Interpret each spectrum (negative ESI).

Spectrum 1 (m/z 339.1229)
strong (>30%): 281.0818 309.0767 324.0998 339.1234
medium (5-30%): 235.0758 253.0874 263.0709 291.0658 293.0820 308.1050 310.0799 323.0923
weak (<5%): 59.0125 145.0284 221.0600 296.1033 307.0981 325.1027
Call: Ion C20H19O5-, likely [M-H]- of C20H20O5; structure open. Confidence 0.99. Energy setting: 27.5.
Annotated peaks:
  253.0874: C16H13O3- (loss of C4H6O2)
  263.0709: C17H11O3- (loss of C3H8O2)
  281.0818: C17H13O4- (loss of C3H6O)
  293.0820: C18H13O4- (loss of C2H6O)
  307.0981: C19H15O4- (loss of CH4O)
  309.0767: C18H13O5- (loss of C2H6)
  323.0923: C19H15O5- (loss of CH4)
  339.1234: precursor

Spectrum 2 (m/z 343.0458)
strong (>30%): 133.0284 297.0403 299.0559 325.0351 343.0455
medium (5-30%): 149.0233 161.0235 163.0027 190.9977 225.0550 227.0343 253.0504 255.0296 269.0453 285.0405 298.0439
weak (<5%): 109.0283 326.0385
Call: The ion is C17H11O8-. Confidence 1.00. Energy setting: 27.5.
Annotated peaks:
  253.0504: C15H9O4- (loss of C2H2O4)
  269.0453: C15H9O5- (loss of C2H2O3)
  285.0405: C15H9O6- (loss of C2H2O2)
  297.0403: C16H9O6- (loss of CH2O2)
  299.0559: C16H11O6- (loss of CO2)
  325.0351: C17H9O7- (loss of H2O)
  343.0455: precursor

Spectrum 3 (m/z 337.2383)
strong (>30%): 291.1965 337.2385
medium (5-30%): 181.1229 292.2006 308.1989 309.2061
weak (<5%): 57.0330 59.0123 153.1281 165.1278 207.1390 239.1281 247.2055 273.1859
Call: The ion is C20H33O4-. Confidence 1.00. Energy setting: 27.5.
Annotated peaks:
  181.1229: C11H17O2- (loss of C9H16O2)
  207.1390: C13H19O2- (loss of C7H14O2)
  273.1859: C18H25O2- (loss of C2H8O2)
  291.1965: C18H27O3- (loss of C2H6O)
  337.2385: precursor

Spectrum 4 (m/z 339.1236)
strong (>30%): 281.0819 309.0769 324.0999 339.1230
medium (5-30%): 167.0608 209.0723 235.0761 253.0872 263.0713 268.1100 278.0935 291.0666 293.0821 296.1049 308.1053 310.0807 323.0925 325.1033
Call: Ion C20H19O5-, likely [M-H]- of C20H20O5; structure open. Confidence 0.98. Energy setting: 27.5.
Annotated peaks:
  235.0761: C16H11O2- (loss of C4H8O3)
  253.0872: C16H13O3- (loss of C4H6O2)
  263.0713: C17H11O3- (loss of C3H8O2)
  281.0819: C17H13O4- (loss of C3H6O)
  291.0666: C18H11O4- (loss of C2H8O)
  293.0821: C18H13O4- (loss of C2H6O)
  309.0769: C18H13O5- (loss of C2H6)
  323.0925: C19H15O5- (loss of CH4)
  339.1230: precursor

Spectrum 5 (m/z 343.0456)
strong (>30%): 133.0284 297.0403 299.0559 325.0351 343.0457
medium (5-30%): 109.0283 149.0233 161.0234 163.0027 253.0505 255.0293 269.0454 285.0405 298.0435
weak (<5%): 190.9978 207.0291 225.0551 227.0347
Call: The ion is C17H11O8-. Confidence 1.00. Energy setting: 27.5.
Annotated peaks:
  227.0347: C13H7O4- (loss of C4H4O4)
  253.0505: C15H9O4- (loss of C2H2O4)
  269.0454: C15H9O5- (loss of C2H2O3)
  285.0405: C15H9O6- (loss of C2H2O2)
  297.0403: C16H9O6- (loss of CH2O2)
  299.0559: C16H11O6- (loss of CO2)
  325.0351: C17H9O7- (loss of H2O)
  343.0457: precursor

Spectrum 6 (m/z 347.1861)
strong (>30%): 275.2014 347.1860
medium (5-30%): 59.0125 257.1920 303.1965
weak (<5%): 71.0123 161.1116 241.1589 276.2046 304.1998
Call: The ion is C20H27O5-. Confidence 0.99. Energy setting: 27.5.
Annotated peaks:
  257.1920: C18H25O- (loss of C2H2O4)
  275.2014: C18H27O2- (loss of C2O3)
  303.1965: C19H27O3- (loss of CO2)
  347.1860: precursor

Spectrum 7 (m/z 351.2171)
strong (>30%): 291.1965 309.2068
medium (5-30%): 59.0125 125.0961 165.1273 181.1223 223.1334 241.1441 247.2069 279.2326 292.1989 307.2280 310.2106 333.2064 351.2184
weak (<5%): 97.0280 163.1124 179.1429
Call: The ion is C20H31O5-. Confidence 1.00. Energy setting: 27.5.
Annotated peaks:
  163.1124: C11H15O- (loss of C9H16O4)
  241.1441: C13H21O4- (loss of C7H10O)
  247.2069: C17H27O- (loss of C3H4O4)
  279.2326: C18H31O2- (loss of C2O3)
  291.1965: C18H27O3- (loss of C2H4O2)
  307.2280: C19H31O3- (loss of CO2)
  309.2068: C18H29O4- (loss of C2H2O)
  351.2184: precursor

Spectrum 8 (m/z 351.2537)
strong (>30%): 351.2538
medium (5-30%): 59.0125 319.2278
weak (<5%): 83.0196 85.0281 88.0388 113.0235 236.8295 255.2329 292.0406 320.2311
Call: The ion is C21H35O4-. Confidence 0.95. Energy setting: 27.5.
Annotated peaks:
  255.2329: C16H31O2- (loss of C5H4O2)
  319.2278: C20H31O3- (loss of CH4O)
  351.2538: precursor

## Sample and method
Source given for the study: Passiflora edulis
Acquired on: Q Exactive
Title: Reference metabolome of Passiflora edulis, several tissues, redundant spectra removed
